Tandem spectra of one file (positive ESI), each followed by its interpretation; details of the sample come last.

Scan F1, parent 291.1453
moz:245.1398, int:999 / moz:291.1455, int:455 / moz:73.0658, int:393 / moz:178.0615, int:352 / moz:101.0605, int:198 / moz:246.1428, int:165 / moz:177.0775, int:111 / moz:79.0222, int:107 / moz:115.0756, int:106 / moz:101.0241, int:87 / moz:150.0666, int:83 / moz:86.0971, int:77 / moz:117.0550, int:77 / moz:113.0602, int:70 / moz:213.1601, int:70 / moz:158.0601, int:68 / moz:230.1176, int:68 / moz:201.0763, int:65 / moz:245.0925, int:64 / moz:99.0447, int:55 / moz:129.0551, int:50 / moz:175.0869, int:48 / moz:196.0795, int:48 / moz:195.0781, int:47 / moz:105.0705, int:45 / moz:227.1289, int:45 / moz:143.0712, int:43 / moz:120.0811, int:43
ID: Formula only (level 4): C14H18N4O3, [M+H]+. tR 3.9 min.
Peak assignments: m/z 73.0658 C4H9O+; m/z 86.0971 C5H12N+; m/z 99.0447 C5H7O2+ (loss of C9H12N4O); m/z 101.0241 C4H5O3+ (loss of C10H14N4); m/z 101.0605 C5H9O2+ (loss of C9H10N4O); m/z 105.0705 C8H9+ (loss of C6H10N4O3); m/z 113.0602 C6H9O2+ (loss of C8H10N4O); m/z 115.0756 C6H11O2+ (loss of C8H8N4O); m/z 117.0550 C5H9O3+ (loss of C9H10N4); m/z 120.0811 C8H10N+ (loss of C6H9N3O3); m/z 129.0551 C6H9O3+ (loss of C8H10N4); m/z 143.0712 C7H11O3+ (loss of C7H8N4); m/z 150.0666 C7H8N3O+ (loss of C7H11NO2); m/z 158.0601 C10H8NO+ (loss of C4H11N3O2); m/z 175.0869 C10H11N2O+ (loss of C4H8N2O2); m/z 177.0775 C8H9N4O+ (loss of C6H10O2); m/z 178.0615 C8H8N3O2+ (loss of C6H11NO); m/z 227.1289 C13H15N4+ (loss of CH2O2 + H2O); m/z 245.0925 C13H13N2O3+ (loss of CH6N2); m/z 245.1398 C13H17N4O+ (loss of CH2O2); m/z 291.1455 C14H19N4O3+ (precursor)

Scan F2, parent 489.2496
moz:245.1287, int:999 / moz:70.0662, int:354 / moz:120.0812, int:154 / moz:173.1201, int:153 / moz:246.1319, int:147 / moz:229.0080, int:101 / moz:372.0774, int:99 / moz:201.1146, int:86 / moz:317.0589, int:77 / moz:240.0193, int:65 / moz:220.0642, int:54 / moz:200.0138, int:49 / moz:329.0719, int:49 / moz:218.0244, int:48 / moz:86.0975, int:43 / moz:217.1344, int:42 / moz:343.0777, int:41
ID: The ion is C28H33N4O4+. Class: Carboxylic acids and derivatives. tR 4.2 min.
Peak assignments: m/z 70.0662 C4H8N+; m/z 86.0975 C5H12N+; m/z 120.0812 C8H10N+; m/z 173.1201 C12H15N+•; m/z 201.1146 C11H13N4+; m/z 217.1344 C13H17N2O+; m/z 245.1287 C14H17N2O2+

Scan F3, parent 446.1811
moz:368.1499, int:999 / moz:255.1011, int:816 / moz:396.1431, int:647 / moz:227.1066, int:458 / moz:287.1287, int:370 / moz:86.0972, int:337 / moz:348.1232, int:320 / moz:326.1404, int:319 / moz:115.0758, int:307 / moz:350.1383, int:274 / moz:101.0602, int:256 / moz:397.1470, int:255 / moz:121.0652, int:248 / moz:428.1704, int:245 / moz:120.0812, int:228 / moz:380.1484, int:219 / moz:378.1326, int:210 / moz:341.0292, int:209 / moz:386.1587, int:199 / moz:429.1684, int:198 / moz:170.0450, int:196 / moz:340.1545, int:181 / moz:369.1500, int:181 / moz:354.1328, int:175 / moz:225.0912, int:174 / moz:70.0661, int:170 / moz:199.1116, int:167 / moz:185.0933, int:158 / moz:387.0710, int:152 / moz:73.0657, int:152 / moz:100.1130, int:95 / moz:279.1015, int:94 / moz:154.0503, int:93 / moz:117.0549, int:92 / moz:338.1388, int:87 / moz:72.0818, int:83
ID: Likely formula C23H27NO8 ([M+H]+, ion C23H28NO8+). tR 4.2 min.
Peak assignments: m/z 70.0661 C4H8N+; m/z 72.0818 C4H10N+; m/z 73.0657 C4H9O+; m/z 86.0972 C5H12N+; m/z 100.1130 C6H14N+; m/z 101.0602 C5H9O2+; m/z 115.0758 C6H11O2+; m/z 117.0549 C5H9O3+; m/z 120.0812 C8H10N+; m/z 121.0652 C8H9O+; m/z 154.0503 C7H8NO3+; m/z 170.0450 C7H8NO4+; m/z 199.1116 C14H15O+; m/z 225.0912 C15H13O2+; m/z 227.1066 C15H15O2+; m/z 255.1011 C16H15O3+ (loss of C7H13NO5); m/z 279.1015 C18H15O3+ (loss of C5H13NO5); m/z 287.1287 C17H19O4+ (loss of C6H9NO4); m/z 326.1404 C19H20NO4+ (loss of C4H8O4); m/z 338.1388 C20H20NO4+ (loss of C3H8O4); m/z 340.1545 C20H22NO4+ (loss of C3H6O4); m/z 348.1232 C21H18NO4+ (loss of C2H10O4); m/z 350.1383 C21H20NO4+ (loss of C2H8O4); m/z 354.1328 C20H20NO5+ (loss of C3H8O3); m/z 368.1499 C21H22NO5+ (loss of C2H6O3); m/z 378.1326 C19H22O8+•; m/z 428.1704 C23H26NO7+ (loss of H2O)

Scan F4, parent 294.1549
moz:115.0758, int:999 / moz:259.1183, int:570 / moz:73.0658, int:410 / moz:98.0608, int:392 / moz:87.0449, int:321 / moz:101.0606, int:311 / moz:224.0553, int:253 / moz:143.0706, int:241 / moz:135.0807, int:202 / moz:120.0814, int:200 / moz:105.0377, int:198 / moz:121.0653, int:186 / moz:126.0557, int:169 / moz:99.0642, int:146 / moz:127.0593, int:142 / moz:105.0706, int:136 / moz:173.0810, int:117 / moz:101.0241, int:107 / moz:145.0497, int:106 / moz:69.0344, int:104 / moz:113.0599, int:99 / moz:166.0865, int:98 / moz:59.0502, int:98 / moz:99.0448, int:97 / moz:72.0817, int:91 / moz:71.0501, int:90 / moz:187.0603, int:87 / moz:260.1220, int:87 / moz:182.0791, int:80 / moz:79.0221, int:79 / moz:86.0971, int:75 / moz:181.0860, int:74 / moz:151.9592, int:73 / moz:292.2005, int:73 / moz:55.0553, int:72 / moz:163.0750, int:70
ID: The ion is C12H24NO7+. tR 4.3 min.
Peak assignments: m/z 55.0553 C4H7+; m/z 59.0502 C3H7O+; m/z 69.0344 C4H5O+; m/z 71.0501 C4H7O+; m/z 73.0658 C4H9O+; m/z 87.0449 C4H7O2+; m/z 99.0448 C5H7O2+ (loss of C7H17NO5); m/z 101.0241 C4H5O3+ (loss of C8H19NO4); m/z 101.0606 C5H9O2+ (loss of C7H15NO5); m/z 105.0706 C8H9+ (loss of C4H15NO7); m/z 113.0599 C6H9O2+ (loss of C6H15NO5); m/z 115.0758 C6H11O2+ (loss of C6H13NO5); m/z 121.0653 C8H9O+ (loss of C4H15NO6); m/z 135.0807 C9H11O+ (loss of C3H13NO6); m/z 143.0706 C7H11O3+ (loss of C5H13NO4); m/z 145.0497 C6H9O4+ (loss of C6H15NO3); m/z 163.0750 C10H11O2+ (loss of C2H13NO5); m/z 166.0865 C9H12NO2+ (loss of C3H12O5); m/z 173.0810 C8H13O4+ (loss of C4H11NO3); m/z 181.0860 C10H13O3+ (loss of C2H11NO4); m/z 259.1183 C12H19O6+ (loss of H2O + NH3)

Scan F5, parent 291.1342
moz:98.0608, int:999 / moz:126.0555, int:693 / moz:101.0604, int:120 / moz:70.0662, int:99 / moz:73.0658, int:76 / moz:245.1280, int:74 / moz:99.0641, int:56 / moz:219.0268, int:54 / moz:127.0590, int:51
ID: Likely formula C15H18N2O4 ([M+H]+, ion C15H19N2O4+). Class: Carboxylic acids and derivatives. tR 4.3 min.
Peak assignments: m/z 70.0662 C4H8N+; m/z 73.0658 C4H9O+; m/z 98.0608 C5H8NO+ (loss of C10H11NO3); m/z 101.0604 C5H9O2+ (loss of C10H10N2O2); m/z 126.0555 C6H8NO2+ (loss of C9H11NO2); m/z 245.1280 C14H17N2O2+ (loss of CH2O2)
Chance of each structure for C15H18N2O4 [M+H]+: O=CN1CCCC1C(=O)NC(Cc1ccccc1)C(=O)O (in silico) (0.13); O=C(CN1CCCC1=O)NC(Cc1ccccc1)C(=O)O (0.05); not listed (0.82)

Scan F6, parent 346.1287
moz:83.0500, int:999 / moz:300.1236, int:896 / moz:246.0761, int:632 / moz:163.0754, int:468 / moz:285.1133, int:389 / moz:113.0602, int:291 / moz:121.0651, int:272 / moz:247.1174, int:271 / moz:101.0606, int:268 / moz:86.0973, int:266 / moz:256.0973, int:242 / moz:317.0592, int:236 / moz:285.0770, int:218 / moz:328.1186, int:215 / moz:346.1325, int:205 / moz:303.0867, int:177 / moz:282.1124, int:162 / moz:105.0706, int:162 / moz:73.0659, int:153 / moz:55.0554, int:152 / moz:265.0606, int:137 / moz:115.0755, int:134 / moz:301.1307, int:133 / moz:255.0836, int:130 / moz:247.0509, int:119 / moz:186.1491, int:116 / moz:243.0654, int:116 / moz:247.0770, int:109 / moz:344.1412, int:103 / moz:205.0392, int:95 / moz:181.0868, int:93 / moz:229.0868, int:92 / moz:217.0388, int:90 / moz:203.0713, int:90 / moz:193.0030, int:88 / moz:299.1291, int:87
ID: Tentative composition C18H20NO6+. tR 4.3 min.
Peak assignments: m/z 73.0659 C4H9O+; m/z 83.0500 C5H7O+; m/z 86.0973 C5H12N+; m/z 101.0606 C5H9O2+; m/z 105.0706 C8H9+; m/z 113.0602 C6H9O2+; m/z 115.0755 C6H11O2+; m/z 121.0651 C8H9O+; m/z 163.0754 C10H11O2+ (loss of C8H9NO4); m/z 181.0868 C10H13O3+ (loss of C8H7NO3); m/z 203.0713 C12H11O3+ (loss of C6H9NO3); m/z 229.0868 C14H13O3+ (loss of C4H7NO3); m/z 243.0654 C14H11O4+ (loss of C4H9NO2); m/z 246.0761 C13H12NO4+ (loss of C5H8O2); m/z 256.0973 C15H14NO3+ (loss of C3H6O3); m/z 282.1124 C17H16NO3+ (loss of CH2O2 + H2O); m/z 285.0770 C16H13O5+ (loss of C2H7NO); m/z 285.1133 C17H17O4+ (loss of CH3NO2); m/z 300.1236 C17H18NO4+ (loss of CH2O2); m/z 301.1307 C17H19NO4+•; m/z 303.0867 C16H15O6+ (loss of C2H5N); m/z 328.1186 C18H18NO5+ (loss of H2O); m/z 346.1325 C18H20NO6+ (precursor)

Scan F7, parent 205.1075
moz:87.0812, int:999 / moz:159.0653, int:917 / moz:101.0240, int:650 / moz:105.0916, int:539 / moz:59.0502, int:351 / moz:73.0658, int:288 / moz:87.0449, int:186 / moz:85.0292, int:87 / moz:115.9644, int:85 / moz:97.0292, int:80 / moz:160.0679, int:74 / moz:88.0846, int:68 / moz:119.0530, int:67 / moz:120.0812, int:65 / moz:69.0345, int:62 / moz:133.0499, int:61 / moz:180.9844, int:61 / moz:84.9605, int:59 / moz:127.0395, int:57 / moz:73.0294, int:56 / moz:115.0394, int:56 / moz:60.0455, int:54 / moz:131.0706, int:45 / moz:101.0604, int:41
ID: Likely formula C9H16O5 ([M+H]+, ion C9H17O5+). tR 4.5 min.
Peak assignments: m/z 59.0502 C3H7O+ (loss of C6H10O4); m/z 69.0345 C4H5O+ (loss of C5H12O4); m/z 73.0294 C3H5O2+ (loss of C6H12O3); m/z 73.0658 C4H9O+ (loss of C5H8O4); m/z 85.0292 C4H5O2+ (loss of C5H12O3); m/z 87.0449 C4H7O2+ (loss of C5H10O3); m/z 87.0812 C5H11O+ (loss of C4H6O4); m/z 97.0292 C5H5O2+ (loss of C4H12O3); m/z 101.0240 C4H5O3+ (loss of C5H12O2); m/z 101.0604 C5H9O2+ (loss of C4H8O3); m/z 105.0916 C5H13O2+ (loss of C4H4O3); m/z 115.0394 C5H7O3+ (loss of C4H10O2); m/z 127.0395 C6H7O3+ (loss of C3H10O2); m/z 131.0706 C6H11O3+ (loss of C3H6O2); m/z 133.0499 C5H9O4+ (loss of C4H8O); m/z 159.0653 C7H11O4+ (loss of C2H6O)

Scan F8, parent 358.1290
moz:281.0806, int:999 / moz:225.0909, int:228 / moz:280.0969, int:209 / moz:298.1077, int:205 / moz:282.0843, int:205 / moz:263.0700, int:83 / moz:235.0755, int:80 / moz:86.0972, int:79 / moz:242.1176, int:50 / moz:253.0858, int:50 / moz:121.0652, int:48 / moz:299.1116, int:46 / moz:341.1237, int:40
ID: Tentative composition C19H20NO6+. tR 4.6 min.
Peak assignments: m/z 86.0972 C5H12N+; m/z 121.0652 C8H9O+; m/z 225.0909 C15H13O2+ (loss of C4H7NO4); m/z 235.0755 C16H11O2+ (loss of C3H9NO4); m/z 242.1176 C15H16NO2+ (loss of C4H4O4); m/z 253.0858 C16H13O3+ (loss of C3H7NO3); m/z 263.0700 C17H11O3+ (loss of C2H9NO3); m/z 280.0969 C17H14NO3+ (loss of C2H6O3); m/z 281.0806 C17H13O4+ (loss of C2H7NO2); m/z 298.1077 C17H16NO4+ (loss of C2H4O2)

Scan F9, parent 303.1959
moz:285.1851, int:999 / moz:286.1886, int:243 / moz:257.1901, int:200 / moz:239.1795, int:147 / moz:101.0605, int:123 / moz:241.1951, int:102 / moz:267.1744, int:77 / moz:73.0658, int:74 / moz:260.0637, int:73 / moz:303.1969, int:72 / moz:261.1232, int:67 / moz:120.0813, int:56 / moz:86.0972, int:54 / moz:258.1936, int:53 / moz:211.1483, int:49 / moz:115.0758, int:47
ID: The ion is C19H27O3+. tR 4.7 min.
Peak assignments: m/z 73.0658 C4H9O+; m/z 101.0605 C5H9O2+; m/z 115.0758 C6H11O2+ (loss of C13H16O); m/z 211.1483 C16H19+ (loss of C3H8O3); m/z 239.1795 C18H23+ (loss of CH2O2 + H2O); m/z 241.1951 C18H25+ (loss of CH2O3); m/z 257.1901 C18H25O+ (loss of CH2O2); m/z 267.1744 C19H23O+ (loss of 2 H2O); m/z 285.1851 C19H25O2+ (loss of H2O); m/z 303.1969 C19H27O3+ (precursor)

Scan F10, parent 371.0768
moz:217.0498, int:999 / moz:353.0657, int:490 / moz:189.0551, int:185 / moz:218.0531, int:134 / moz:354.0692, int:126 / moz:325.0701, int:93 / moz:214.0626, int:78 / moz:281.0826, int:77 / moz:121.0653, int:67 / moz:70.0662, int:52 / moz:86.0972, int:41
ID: Formula only (level 4): ion C19H15O8+; adduct uncertain. tR 4.7 min.
Peak assignments: m/z 121.0653 C8H9O+; m/z 189.0551 C11H9O3+ (loss of C8H6O5); m/z 217.0498 C12H9O4+ (loss of C7H6O4); m/z 281.0826 C17H13O4+ (loss of C2H2O4); m/z 325.0701 C18H13O6+ (loss of CH2O2); m/z 353.0657 C19H13O7+ (loss of H2O)

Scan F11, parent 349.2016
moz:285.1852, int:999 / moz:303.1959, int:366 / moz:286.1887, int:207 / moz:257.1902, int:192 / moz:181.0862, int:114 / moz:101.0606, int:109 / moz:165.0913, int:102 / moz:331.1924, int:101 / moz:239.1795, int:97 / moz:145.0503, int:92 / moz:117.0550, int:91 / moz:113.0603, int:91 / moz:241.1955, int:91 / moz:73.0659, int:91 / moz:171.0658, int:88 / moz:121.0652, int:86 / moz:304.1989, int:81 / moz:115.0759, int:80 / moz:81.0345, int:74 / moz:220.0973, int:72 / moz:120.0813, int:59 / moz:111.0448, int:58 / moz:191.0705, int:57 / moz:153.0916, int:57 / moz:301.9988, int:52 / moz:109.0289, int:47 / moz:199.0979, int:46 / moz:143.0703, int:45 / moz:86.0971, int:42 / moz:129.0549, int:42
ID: Likely formula C20H28O5 ([M+H]+, ion C20H29O5+). tR 4.8 min.
Peak assignments: m/z 73.0659 C4H9O+; m/z 81.0345 C5H5O+; m/z 101.0606 C5H9O2+; m/z 109.0289 C6H5O2+; m/z 111.0448 C6H7O2+; m/z 113.0603 C6H9O2+; m/z 115.0759 C6H11O2+; m/z 117.0550 C5H9O3+; m/z 121.0652 C8H9O+; m/z 129.0549 C6H9O3+; m/z 143.0703 C7H11O3+; m/z 145.0503 C6H9O4+; m/z 153.0916 C9H13O2+ (loss of C11H16O3); m/z 165.0913 C10H13O2+ (loss of C10H16O3); m/z 171.0658 C8H11O4+ (loss of C12H18O); m/z 181.0862 C10H13O3+ (loss of C10H16O2); m/z 191.0705 C11H11O3+ (loss of C9H18O2); m/z 199.0979 C10H15O4+ (loss of C10H14O); m/z 239.1795 C18H23+ (loss of C2H6O5); m/z 241.1955 C18H25+ (loss of C2H4O5); m/z 257.1902 C18H25O+ (loss of C2H4O4); m/z 285.1852 C19H25O2+ (loss of CH2O2 + H2O); m/z 303.1959 C19H27O3+ (loss of CH2O2); m/z 331.1924 C20H27O4+ (loss of H2O)

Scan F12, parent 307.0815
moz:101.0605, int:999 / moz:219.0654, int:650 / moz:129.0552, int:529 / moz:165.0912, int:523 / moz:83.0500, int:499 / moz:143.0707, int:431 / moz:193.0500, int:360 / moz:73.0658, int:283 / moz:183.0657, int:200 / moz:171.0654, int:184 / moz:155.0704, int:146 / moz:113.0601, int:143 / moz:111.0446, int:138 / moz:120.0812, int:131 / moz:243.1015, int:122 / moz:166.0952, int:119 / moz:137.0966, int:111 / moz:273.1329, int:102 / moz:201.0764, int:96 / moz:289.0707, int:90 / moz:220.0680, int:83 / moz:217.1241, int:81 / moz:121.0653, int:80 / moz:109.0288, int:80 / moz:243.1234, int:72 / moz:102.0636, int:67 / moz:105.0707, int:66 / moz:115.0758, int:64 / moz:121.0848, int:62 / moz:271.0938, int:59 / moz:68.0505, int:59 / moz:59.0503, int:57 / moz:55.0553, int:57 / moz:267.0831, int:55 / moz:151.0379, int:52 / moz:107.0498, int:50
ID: The ion is best explained as C15H15O7+. tR 4.8 min.
Peak assignments: m/z 55.0553 C4H7+; m/z 73.0658 C4H9O+; m/z 83.0500 C5H7O+; m/z 101.0605 C5H9O2+; m/z 105.0707 C8H9+; m/z 107.0498 C7H7O+; m/z 109.0288 C6H5O2+ (loss of C9H10O5); m/z 111.0446 C6H7O2+ (loss of C9H8O5); m/z 113.0601 C6H9O2+ (loss of C9H6O5); m/z 121.0653 C8H9O+ (loss of C7H6O6); m/z 129.0552 C6H9O3+ (loss of C9H6O4); m/z 143.0707 C7H11O3+ (loss of C8H4O4); m/z 155.0704 C8H11O3+ (loss of C7H4O4); m/z 171.0654 C8H11O4+ (loss of C7H4O3); m/z 183.0657 C9H11O4+ (loss of C6H4O3); m/z 193.0500 C10H9O4+ (loss of C5H6O3); m/z 219.0654 C12H11O4+ (loss of C3H4O3); m/z 289.0707 C15H13O6+ (loss of H2O)

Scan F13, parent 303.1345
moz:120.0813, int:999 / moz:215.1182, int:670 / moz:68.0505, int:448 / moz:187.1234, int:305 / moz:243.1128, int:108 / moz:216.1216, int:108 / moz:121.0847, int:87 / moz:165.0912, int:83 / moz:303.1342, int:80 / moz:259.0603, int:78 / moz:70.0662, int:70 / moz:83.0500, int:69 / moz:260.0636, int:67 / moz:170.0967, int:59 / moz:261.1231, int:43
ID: Likely formula C16H18N2O4 ([M+H]+, ion C16H19N2O4+). Class: Carboxylic acids and derivatives. tR 4.8 min.
Peak assignments: m/z 68.0505 C4H6N+; m/z 70.0662 C4H8N+; m/z 83.0500 C5H7O+; m/z 120.0813 C8H10N+ (loss of C8H9NO4); m/z 165.0912 C10H13O2+ (loss of C6H6N2O2); m/z 170.0967 C12H12N+ (loss of C4H7NO4); m/z 187.1234 C12H15N2+ (loss of C4H4O4); m/z 215.1182 C13H15N2O+ (loss of C3H4O3); m/z 243.1128 C14H15N2O2+ (loss of C2H4O2); m/z 261.1231 C14H17N2O3+ (loss of C2H2O); m/z 303.1342 C16H19N2O4+ (precursor)

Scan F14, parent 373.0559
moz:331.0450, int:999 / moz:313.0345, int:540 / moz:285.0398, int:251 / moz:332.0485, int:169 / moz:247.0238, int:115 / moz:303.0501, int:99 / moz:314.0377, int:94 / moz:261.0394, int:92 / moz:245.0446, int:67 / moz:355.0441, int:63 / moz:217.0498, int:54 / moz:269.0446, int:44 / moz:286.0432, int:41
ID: Tentative composition C18H13O9+. tR 4.9 min.
Peak assignments: m/z 217.0498 C12H9O4+ (loss of C6H4O5); m/z 245.0446 C13H9O5+ (loss of C5H4O4); m/z 247.0238 C12H7O6+ (loss of C6H6O3); m/z 261.0394 C13H9O6+ (loss of C5H4O3); m/z 269.0446 C15H9O5+ (loss of C3H4O4); m/z 285.0398 C15H9O6+ (loss of C3H4O3); m/z 303.0501 C15H11O7+ (loss of C3H2O2); m/z 313.0345 C16H9O7+ (loss of C2H4O2); m/z 331.0450 C16H11O8+ (loss of C2H2O); m/z 355.0441 C18H11O8+ (loss of H2O)

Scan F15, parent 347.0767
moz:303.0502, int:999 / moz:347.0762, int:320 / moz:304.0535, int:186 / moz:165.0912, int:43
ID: The ion is best explained as C17H15O8+. tR 4.9 min.
Peak assignments: m/z 303.0502 C15H11O7+ (loss of C2H4O); m/z 347.0762 C17H15O8+ (precursor)

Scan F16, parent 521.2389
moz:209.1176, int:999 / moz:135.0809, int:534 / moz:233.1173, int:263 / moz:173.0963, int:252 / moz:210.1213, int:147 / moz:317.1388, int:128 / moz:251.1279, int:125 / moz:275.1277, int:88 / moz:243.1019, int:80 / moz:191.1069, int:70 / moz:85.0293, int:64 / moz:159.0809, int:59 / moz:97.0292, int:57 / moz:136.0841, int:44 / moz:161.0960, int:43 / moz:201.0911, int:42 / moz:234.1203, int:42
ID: Likely formula C27H36O10 ([M+H]+, ion C27H37O10+). tR 4.9 min.
Peak assignments: m/z 85.0293 C4H5O2+; m/z 97.0292 C5H5O2+; m/z 135.0809 C9H11O+; m/z 159.0809 C11H11O+; m/z 161.0960 C11H13O+; m/z 173.0963 C12H13O+; m/z 191.1069 C12H15O2+; m/z 201.0911 C13H13O2+; m/z 209.1176 C12H17O3+; m/z 233.1173 C14H17O3+; m/z 243.1019 C15H15O3+; m/z 251.1279 C14H19O4+; m/z 275.1277 C16H19O4+; m/z 317.1388 C18H21O5+

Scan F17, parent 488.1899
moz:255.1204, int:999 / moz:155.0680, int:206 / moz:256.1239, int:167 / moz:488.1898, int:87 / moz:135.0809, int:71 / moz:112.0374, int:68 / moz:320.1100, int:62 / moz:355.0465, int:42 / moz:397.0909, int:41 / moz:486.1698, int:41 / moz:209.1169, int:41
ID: No confident match or formula. tR 5.0 min.

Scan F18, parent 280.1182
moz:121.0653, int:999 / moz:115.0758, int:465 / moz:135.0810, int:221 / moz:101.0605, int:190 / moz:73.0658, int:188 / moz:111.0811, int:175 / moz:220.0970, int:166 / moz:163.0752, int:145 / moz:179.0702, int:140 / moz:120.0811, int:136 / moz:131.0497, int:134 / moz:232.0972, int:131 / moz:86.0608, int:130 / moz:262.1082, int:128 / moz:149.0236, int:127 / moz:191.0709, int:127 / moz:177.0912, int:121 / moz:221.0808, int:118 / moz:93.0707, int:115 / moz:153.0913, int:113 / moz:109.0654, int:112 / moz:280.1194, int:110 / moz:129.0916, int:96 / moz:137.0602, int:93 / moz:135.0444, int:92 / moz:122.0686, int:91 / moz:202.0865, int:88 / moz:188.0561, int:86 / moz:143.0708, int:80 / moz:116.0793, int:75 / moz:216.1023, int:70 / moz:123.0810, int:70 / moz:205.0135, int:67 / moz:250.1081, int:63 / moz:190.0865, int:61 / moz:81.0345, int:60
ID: Tentative composition C14H18NO5+. This ion alone may not settle the call. tR 5.0 min.
Peak assignments: m/z 73.0658 C4H9O+; m/z 81.0345 C5H5O+ (loss of C9H13NO4); m/z 86.0608 C4H8NO+ (loss of C10H10O4); m/z 93.0707 C7H9+ (loss of C7H9NO5); m/z 101.0605 C5H9O2+ (loss of C9H9NO3); m/z 109.0654 C7H9O+ (loss of C7H9NO4); m/z 111.0811 C7H11O+ (loss of C7H7NO4); m/z 115.0758 C6H11O2+ (loss of C8H7NO3); m/z 120.0811 C8H10N+ (loss of C6H8O5); m/z 121.0653 C8H9O+ (loss of C6H9NO4); m/z 123.0810 C8H11O+ (loss of C6H7NO4); m/z 129.0916 C7H13O2+ (loss of C7H5NO3); m/z 131.0497 C9H7O+ (loss of C5H11NO4); m/z 135.0444 C8H7O2+ (loss of C6H11NO3); m/z 135.0810 C9H11O+ (loss of C5H7NO4); m/z 137.0602 C8H9O2+ (loss of C6H9NO3); m/z 143.0708 C7H11O3+ (loss of C7H7NO2); m/z 149.0236 C8H5O3+ (loss of C6H13NO2); m/z 153.0913 C9H13O2+ (loss of C5H5NO3); m/z 163.0752 C10H11O2+ (loss of C4H7NO3); m/z 177.0912 C11H13O2+ (loss of C3H5NO3); m/z 179.0702 C10H11O3+ (loss of C4H7NO2); m/z 188.0561 C7H10NO5+ (loss of C7H8); m/z 190.0865 C11H12NO2+ (loss of C3H6O3); m/z 191.0709 C11H11O3+ (loss of C3H7NO2); m/z 202.0865 C12H12NO2+ (loss of C2H6O3); m/z 216.1023 C13H14NO2+ (loss of CH2O2 + H2O); m/z 220.0970 C12H14NO3+ (loss of C2H4O2); m/z 221.0808 C12H13O4+ (loss of C2H5NO); m/z 232.0972 C13H14NO3+ (loss of CH4O2); m/z 250.1081 C13H16NO4+ (loss of CH2O); m/z 262.1082 C14H16NO4+ (loss of H2O); m/z 280.1194 C14H18NO5+ (precursor)

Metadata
Source: Fusarium fujikuroi
MS platform: Q Exactive
Treatment: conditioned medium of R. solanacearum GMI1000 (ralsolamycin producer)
Material: culture extract
Medium: low-nitrogen ICI medium (6 mM NH4NO3)
Dataset: Fusarium
